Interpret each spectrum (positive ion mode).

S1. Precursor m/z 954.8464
(315.2695) 10 (C22H35O+)
(603.5352) 6 (C39H71O4+)
(605.5502) 70 (C39H73O4+)
(627.5353) 5 (C41H71O4+)
(653.5503) 57 (C43H73O4+)
(655.5655) 52 (C43H75O4+)
(657.5806) 5 (C43H77O4+)
(919.8074) 5
(937.8214) 47 (C61H109O6+)
(954.8474) 100 (C61H112NO6+ (precursor))
-> [M+NH4]+ of TG 58:5, C61H108O6 (rule-based lipid annotation). Only the total of carbons and double bonds is known. Eluted at 10.7 min.

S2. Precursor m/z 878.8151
(265.2527) 6 (C18H33O+)
(551.5023) 8 (C35H67O4+)
(577.5171) 95 (C37H69O4+)
(578.5377) 14
(579.5317) 76
(580.5700) 11 (C37H74NO3+)
(605.5479) 100
(606.5936) 13
(861.7883) 7 (C55H105O6+)
(878.8145) 42 (C55H108NO6+ (precursor))
-> triacylglycerol; TG 52:1; C55H104O6; [M+NH4]+. Only the total of carbons and double bonds is known. Eluted at 10.8 min.

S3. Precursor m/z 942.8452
(599.5037) 15 (C39H67O4+)
(601.5197) 6 (C39H69O4+)
(615.5342) 3 (C40H71O4+)
(627.5323) 3
(629.5505) 7 (C41H73O4+)
(641.5504) 4 (C42H73O4+)
(643.5666) 11 (C42H75O4+)
(645.5806) 34 (C42H77O4+)
(925.8173) 13
(942.8456) 100 (C60H112NO6+ (precursor))
-> The ion is C60H112NO6+. Estimated probability 0.99. Eluted at 10.8 min.

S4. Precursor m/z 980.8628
(605.5500) 8 (C39H73O4+)
(631.5651) 16 (C41H75O4+)
(651.5363) 6 (C43H71O4+)
(653.5497) 6 (C43H73O4+)
(659.5991) 4 (C43H79O4+)
(679.5667) 7 (C45H75O4+)
(681.5837) 9 (C45H77O4+)
(683.5987) 6 (C45H79O4+)
(963.8347) 16 (C63H111O6+)
(980.8632) 100 (C63H114NO6+ (precursor))
-> triacylglycerol; TG 60:6; C63H110O6; [M+NH4]+. Sum composition; the individual chains are not resolved. Eluted at 10.8 min.

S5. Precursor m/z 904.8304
(575.5011) 23
(577.5164) 25
(603.5319) 100
(604.5735) 16
(605.5463) 59
(606.5991) 11
(607.5616) 13
(631.5629) 38
(887.8034) 19 (C57H107O6+)
(904.8285) 47 (C57H110NO6+ (precursor))
-> Lipid: TG 54:2 (C57H106O6, [M+NH4]+). Eluted at 10.8 min.

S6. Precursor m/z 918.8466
(575.5023) 14 (C37H67O4+)
(591.5334) 14 (C38H71O4+)
(603.5336) 70 (C39H71O4+)
(605.5484) 41 (C39H73O4+)
(617.5494) 55 (C40H73O4+)
(619.5645) 100 (C40H75O4+)
(621.5800) 32 (C40H77O4+)
(631.5648) 17 (C41H75O4+)
(645.5804) 22 (C42H77O4+)
(918.8462) 67 (C58H112NO6+ (precursor))
-> Level 3: TG 55:2 | C58H108O6 | [M+NH4]+. Eluted at 10.9 min.

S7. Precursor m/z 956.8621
(599.5027) 62 (C39H67O4+)
(601.5178) 11 (C39H69O4+)
(605.5496) 11 (C39H73O4+)
(607.5649) 12 (C39H75O4+)
(627.5342) 8 (C41H71O4+)
(655.5651) 25 (C43H75O4+)
(657.5805) 25 (C43H77O4+)
(659.5966) 94 (C43H79O4+)
(939.8367) 45 (C61H111O6+)
(956.8622) 100 (C61H114NO6+ (precursor))
-> Lipid: TG 58:4 (C61H110O6, [M+NH4]+). Eluted at 10.9 min.

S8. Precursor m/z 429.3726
(149.0974) 16 (C10H13O+)
(163.1129) 31 (C11H15O+)
(165.0922) 100 (C10H13O2+)
(177.0921) 18 (C11H13O2+)
(191.1078) 21 (C12H15O2+)
(205.1234) 23 (C13H17O2+)
(219.1389) 15 (C14H19O2+)
(401.3425) 12 (C27H45O2+)
(411.3633) 12 (C29H47O+)
(429.3738) 76 (C29H49O2+ (precursor))
-> The ion is C29H49O2+. Likely class: Prenol lipids. Possibly formed in the source. Estimated probability 0.99. Eluted at 10.9 min.

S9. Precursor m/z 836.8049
(537.5246) 57 (C35H69O3+)
(549.4879) 4
(551.5017) 8 (C35H67O4+)
(563.5410) 100 (C37H71O3+)
(565.5538) 4 (C37H73O3+)
(577.5192) 23
(591.5702) 4
(819.7774) 12 (C53H103O5+)
-> Tentative composition C53H106NO5+. Eluted at 10.9 min.

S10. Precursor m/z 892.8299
(563.5068) 2 (C36H67O4+)
(577.5182) 25 (C37H69O4+)
(579.5322) 13
(591.5349) 41 (C38H71O4+)
(593.5501) 41 (C38H73O4+)
(603.5327) 5
(605.5500) 28 (C39H73O4+)
(607.5646) 2 (C39H75O4+)
(619.5663) 31 (C40H75O4+)
(892.8319) 100 (C56H110NO6+ (precursor))
-> Level 3: TG 53:1 | C56H106O6 | [M+NH4]+. Eluted at 10.9 min.

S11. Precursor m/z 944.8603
(575.5027) 10 (C37H67O4+)
(601.5197) 52 (C39H69O4+)
(603.5339) 13 (C39H71O4+)
(617.5505) 12 (C40H73O4+)
(631.5649) 10 (C41H75O4+)
(645.5818) 63 (C42H77O4+)
(647.5973) 64 (C42H79O4+)
(671.5975) 11 (C44H79O4+)
(927.8341) 12 (C60H111O6+)
(944.8630) 100 (C60H114NO6+ (precursor))
-> Lipid: TG 57:3 (C60H110O6, [M+NH4]+). Eluted at 11.0 min.

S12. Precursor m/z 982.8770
(599.5032) 11 (C39H67O4+)
(633.5798) 19 (C41H77O4+)
(653.5496) 9 (C43H73O4+)
(655.5652) 5 (C43H75O4+)
(681.5803) 7 (C45H77O4+)
(683.5971) 11 (C45H79O4+)
(685.6124) 21 (C45H81O4+)
(687.6266) 5 (C45H83O4+)
(965.8536) 22 (C63H113O6+)
(982.8785) 100 (C63H116NO6+ (precursor))
-> [M+NH4]+ of TG 60:5, C63H112O6 (rule-based lipid annotation). Eluted at 11.0 min.

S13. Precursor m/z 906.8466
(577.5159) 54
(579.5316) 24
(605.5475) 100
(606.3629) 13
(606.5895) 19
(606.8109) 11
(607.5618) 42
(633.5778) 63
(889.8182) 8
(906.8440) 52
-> triacylglycerol; TG 54:1; C57H108O6; [M+NH4]+. Sum composition; the individual chains are not resolved. Eluted at 11.0 min.

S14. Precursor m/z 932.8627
(549.4879) 5 (C35H65O4+)
(577.5181) 29 (C37H69O4+)
(603.5331) 52 (C39H71O4+)
(605.5482) 81 (C39H73O4+)
(631.5643) 74 (C41H75O4+)
(633.5797) 100 (C41H77O4+)
(635.5975) 7 (C41H79O4+)
(659.5958) 34 (C43H79O4+)
(915.8358) 11 (C59H111O6+)
(932.8612) 59 (C59H114NO6+ (precursor))
-> Level 3: TG 56:2 | C59H110O6 | [M+NH4]+. Only the total of carbons and double bonds is known. Eluted at 11.0 min.

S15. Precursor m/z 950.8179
(601.5205) 7 (C39H69O4+)
(603.5334) 19 (C39H71O4+)
(605.5491) 14 (C39H73O4+)
(631.5635) 13
(633.5799) 17 (C41H77O4+)
(651.5312) 8
(653.5500) 6 (C43H73O4+)
(659.5941) 6
(933.7887) 7 (C61H105O6+)
(950.8144) 100 (C61H108NO6+ (precursor))
-> triacylglycerol; TG 58:7; C61H104O6; [M+NH4]+. Only the total of carbons and double bonds is known. Eluted at 11.0 min.

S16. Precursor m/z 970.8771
(263.2360) 1
(599.5033) 26 (C39H67O4+)
(601.5184) 15 (C39H69O4+)
(671.5982) 17 (C44H79O4+)
(673.6118) 60 (C44H81O4+)
(675.6221) 1
(935.8394) 2
(953.8507) 17 (C62H113O6+)
(967.7925) 1
(970.8762) 100 (C62H116NO6+ (precursor))
-> Level 3: TG 59:4 | C62H112O6 | [M+NH4]+. Eluted at 11.0 min.

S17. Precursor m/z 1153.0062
(573.4869) 9
(575.5024) 18
(577.5180) 9
(599.5031) 28
(601.5179) 27
(853.7264) 36 (C55H97O6+)
(855.7421) 44 (C55H99O6+)
(879.7422) 46 (C57H99O6+)
(1135.9813) 10 (C73H131O8+)
(1153.0071) 100 (C73H134NO8+ (precursor))
-> C73H134NO8+; most likely C73H130O8 as [M+NH4]+. No structure assigned. Estimated probability 0.98. Eluted at 11.0 min.

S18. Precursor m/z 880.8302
(551.5024) 13 (C35H67O4+)
(578.5203) 3
(579.5344) 100 (C37H71O4+)
(580.5357) 3
(581.5393) 3
(606.5514) 3
(607.5655) 74 (C39H75O4+)
(635.5953) 3
(880.8257) 88 (C55H110NO6+ (precursor))
-> Lipid: TG 52:0 (C55H106O6, [M+NH4]+). Eluted at 11.0 min.

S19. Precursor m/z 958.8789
(575.5024) 38 (C37H67O4+)
(601.5178) 92 (C39H69O4+)
(603.5322) 23
(631.5647) 16 (C41H75O4+)
(657.5809) 17 (C43H77O4+)
(659.5955) 100 (C43H79O4+)
(661.6111) 100 (C43H81O4+)
(685.6122) 43 (C45H81O4+)
(941.8518) 30 (C61H113O6+)
(958.8777) 92 (C61H116NO6+ (precursor))
-> triacylglycerol; TG 58:3; C61H112O6; [M+NH4]+. Only the total of carbons and double bonds is known. Eluted at 11.1 min.

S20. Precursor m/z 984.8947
(599.5017) 5 (C39H67O4+)
(601.5183) 93 (C39H69O4+)
(603.5333) 11 (C39H71O4+)
(685.6123) 97 (C45H81O4+)
(687.6277) 89 (C45H83O4+)
(713.6450) 4 (C47H85O4+)
(949.8589) 4 (C63H113O5+)
(967.8680) 35 (C63H115O6+)
(981.7626) 5
(984.8937) 100 (C63H118NO6+ (precursor))
-> triacylglycerol; TG 60:4; C63H114O6; [M+NH4]+. Only the total of carbons and double bonds is known. Eluted at 11.1 min.

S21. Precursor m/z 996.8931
(599.5064) 6 (C39H67O4+)
(601.5172) 28 (C39H69O4+)
(603.5355) 6 (C39H71O4+)
(625.5227) 7 (C41H69O4+)
(685.6104) 33 (C45H81O4+)
(687.6254) 34
(699.6293) 11 (C46H83O4+)
(967.8765) 6 (C63H115O6+)
(979.8615) 11
(996.8905) 100 (C64H118NO6+ (precursor))
-> Formula only (level 4): ion C64H118NO6+; adduct uncertain. Eluted at 11.1 min.

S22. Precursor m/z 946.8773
(577.5183) 13 (C37H69O4+)
(603.5349) 38 (C39H71O4+)
(619.5659) 11 (C40H75O4+)
(631.5654) 10 (C41H75O4+)
(645.5799) 10 (C42H77O4+)
(647.5973) 79 (C42H79O4+)
(649.6129) 9 (C42H81O4+)
(659.5982) 5 (C43H79O4+)
(673.6118) 16 (C44H81O4+)
(946.8782) 100 (C60H116NO6+ (precursor))
-> Lipid: TG 57:2 (C60H112O6, [M+NH4]+). Sum composition; the individual chains are not resolved. Eluted at 11.1 min.

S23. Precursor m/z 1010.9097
(599.5037) 35 (C39H67O4+)
(601.5189) 6 (C39H69O4+)
(627.5325) 3 (C41H71O4+)
(685.6144) 2
(711.6279) 10 (C47H83O4+)
(713.6440) 63 (C47H85O4+)
(715.6569) 2
(975.8749) 2
(993.8835) 27 (C65H117O6+)
(1010.9097) 100 (C65H120NO6+ (precursor))
-> [M+NH4]+ of TG 62:5, C65H116O6 (rule-based lipid annotation). Only the total of carbons and double bonds is known. Eluted at 11.1 min.

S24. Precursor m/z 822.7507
(521.4564) 3 (C33H61O4+)
(523.4716) 41 (C33H63O4+)
(524.4777) 2
(548.4770) 3
(549.4873) 70 (C35H65O4+)
(551.5034) 14 (C35H67O4+)
(576.5079) 3
(577.5182) 48 (C37H69O4+)
(605.5457) 4
(822.7527) 100 (C51H100NO6+ (precursor))
-> [M+NH4]+ of TG 48:1, C51H96O6 (rule-based lipid annotation). Eluted at 11.2 min.

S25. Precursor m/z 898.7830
(263.2372) 4
(577.5172) 5 (C37H69O4+)
(599.5023) 71 (C39H67O4+)
(600.5054) 4
(601.5173) 100 (C39H69O4+)
(603.5323) 6
(625.5164) 3
(863.7441) 4
(881.7565) 41 (C57H101O6+)
(898.7827) 90 (C57H104NO6+ (precursor))
-> Lipid: TG 54:5 (C57H100O6, [M+NH4]+). Eluted at 11.2 min.

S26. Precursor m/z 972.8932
(263.2376) 2
(573.4876) 2
(601.5180) 62 (C39H69O4+)
(603.5341) 3 (C39H71O4+)
(671.5978) 2
(673.6119) 62 (C44H81O4+)
(675.6271) 60 (C44H83O4+)
(701.6432) 2
(955.8681) 9 (C62H115O6+)
(972.8926) 100 (C62H118NO6+ (precursor))
-> Lipid: TG 59:3 (C62H114O6, [M+NH4]+). Eluted at 11.2 min.

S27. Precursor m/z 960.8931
(577.5182) 46 (C37H69O4+)
(603.5335) 52 (C39H71O4+)
(605.5494) 15 (C39H73O4+)
(631.5654) 12 (C41H75O4+)
(633.5806) 14 (C41H77O4+)
(659.5964) 21 (C43H79O4+)
(661.6118) 100 (C43H81O4+)
(663.6279) 11 (C43H83O4+)
(687.6274) 53 (C45H83O4+)
(960.8931) 74 (C61H118NO6+ (precursor))
-> [M+NH4]+ of TG 58:2, C61H114O6 (rule-based lipid annotation). Eluted at 11.2 min.

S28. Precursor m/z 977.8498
(577.5167) 11 (C35H70NaO4+)
(603.5348) 13
(605.5479) 4 (C37H74NaO4+)
(631.5670) 4
(633.5820) 2
(659.5950) 6
(661.6115) 25
(663.6215) 4
(687.6272) 13
(977.8501) 100 (C62H114NaO6+ (precursor))
-> Tentative composition C62H114NaO6+. Eluted at 11.2 min.

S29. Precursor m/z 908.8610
(523.4733) 14 (C33H63O4+)
(551.5021) 13 (C35H67O4+)
(579.5319) 20
(606.5516) 13
(607.5630) 64
(608.5653) 6
(609.5705) 6
(635.5966) 58 (C41H79O4+)
(663.6270) 14 (C43H83O4+)
(908.8531) 100
-> triacylglycerol; TG 54:0; C57H110O6; [M+NH4]+. Eluted at 11.3 min.

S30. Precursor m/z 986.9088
(575.5032) 30 (C37H67O4+)
(601.5182) 49 (C39H69O4+)
(603.5334) 53 (C39H71O4+)
(685.6119) 24 (C45H81O4+)
(687.6277) 88 (C45H83O4+)
(689.6428) 67 (C45H85O4+)
(713.6434) 34 (C47H85O4+)
(969.8829) 20 (C63H117O6+)
(983.7760) 4
(986.9091) 100 (C63H120NO6+ (precursor))
-> triacylglycerol; TG 60:3; C63H116O6; [M+NH4]+. Only the total of carbons and double bonds is known. Eluted at 11.3 min.

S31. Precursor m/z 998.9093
(599.5021) 28 (C39H67O4+)
(601.5155) 5
(603.5314) 4
(687.6235) 7
(689.6380) 6
(699.6276) 3 (C46H83O4+)
(701.6439) 48 (C46H85O4+)
(713.6392) 3
(981.8820) 15 (C64H117O6+)
(998.9102) 100 (C64H120NO6+ (precursor))
-> triacylglycerol; TG 61:4; C64H116O6; [M+NH4]+. Only the total of carbons and double bonds is known. Eluted at 11.3 min.

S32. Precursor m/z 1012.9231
(599.5037) 3 (C39H67O4+)
(601.5192) 53 (C39H69O4+)
(603.5345) 2
(629.5504) 2
(713.6445) 57 (C47H85O4+)
(715.6599) 54 (C47H87O4+)
(977.8882) 2
(991.8632) 2
(995.8993) 17 (C65H119O6+)
(1012.9260) 100 (C65H122NO6+ (precursor))
-> Lipid: TG 62:4 (C65H118O6, [M+NH4]+). Sum composition; the individual chains are not resolved. Eluted at 11.3 min.

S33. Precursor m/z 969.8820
(600.5057) 2
(601.5179) 13 (C39H69O4+)
(602.5227) 12
(603.5329) 5 (C39H71O4+)
(604.5369) 8
(620.6084) 3
(689.6418) 2 (C45H85O4+)
(951.8770) 3 (C63H115O5+)
(952.8751) 2
(969.8810) 100 (C63H117O6+ (precursor))
-> C63H117O6+; most likely C63H116O6 as [M+H]+. No structure assigned. Estimated probability 0.92. Eluted at 11.4 min.

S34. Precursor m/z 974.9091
(575.5020) 6 (C37H67O4+)
(577.5170) 5 (C37H69O4+)
(603.5344) 45 (C39H71O4+)
(605.5496) 4 (C39H73O4+)
(673.6125) 8 (C44H81O4+)
(675.6284) 79 (C44H83O4+)
(677.6437) 11 (C44H85O4+)
(687.6302) 4 (C45H83O4+)
(701.6440) 11 (C46H85O4+)
(974.9094) 100 (C62H120NO6+ (precursor))
-> Level 3: TG 59:2 | C62H116O6 | [M+NH4]+. Sum composition; the individual chains are not resolved. Eluted at 11.4 min.

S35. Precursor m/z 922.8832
(551.5018) 20 (C35H67O4+)
(575.5029) 34
(577.5181) 12
(601.5174) 100
(623.5033) 27
(625.5176) 47
(649.5211) 14
(649.6116) 52 (C42H81O4+)
(905.7597) 36
(922.8752) 66 (C58H116NO6+ (precursor))
-> [M+NH4]+ of TG 55:0, C58H112O6 (rule-based lipid annotation). Only the total of carbons and double bonds is known. Eluted at 11.4 min.

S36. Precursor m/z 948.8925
(549.4866) 7 (C35H65O4+)
(563.5027) 4 (C36H67O4+)
(577.5191) 42 (C37H69O4+)
(605.5490) 5 (C39H73O4+)
(647.5961) 6 (C42H79O4+)
(649.6129) 47 (C42H81O4+)
(675.6282) 48 (C44H83O4+)
(689.6423) 4 (C45H85O4+)
(703.6575) 6 (C46H87O4+)
(948.8930) 100 (C60H118NO6+ (precursor))
-> triacylglycerol; TG 57:1; C60H114O6; [M+NH4]+. Only the total of carbons and double bonds is known. Eluted at 11.4 min.

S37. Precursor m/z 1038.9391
(599.5026) 13 (C39H67O4+)
(627.5333) 2 (C41H71O4+)
(653.5490) 3 (C43H73O4+)
(689.6434) 5 (C45H85O4+)
(715.6567) 2
(739.6568) 4
(741.6741) 25 (C49H89O4+)
(765.6757) 2 (C51H89O4+)
(1021.9147) 13 (C67H121O6+)
(1038.9413) 100 (C67H124NO6+ (precursor))
-> C67H124NO6+; most likely C67H120O6 as [M+NH4]+. No structure assigned. Estimated probability 0.93. Eluted at 11.4 min.

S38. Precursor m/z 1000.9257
(601.5185) 39 (C39H69O4+)
(603.5351) 1
(604.5359) 1
(615.5368) 1
(687.6256) 1
(701.6438) 38 (C46H85O4+)
(703.6583) 38 (C46H87O4+)
(983.8969) 6 (C64H119O6+)
(997.7643) 1
(1000.9252) 100 (C64H122NO6+ (precursor))
-> Level 3: TG 61:3 | C64H118O6 | [M+NH4]+. Only the total of carbons and double bonds is known. Eluted at 11.5 min.

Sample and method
Species: Rattus norvegicus
Method: QTOF positive mode
Material: mammary gland fat pad
Study: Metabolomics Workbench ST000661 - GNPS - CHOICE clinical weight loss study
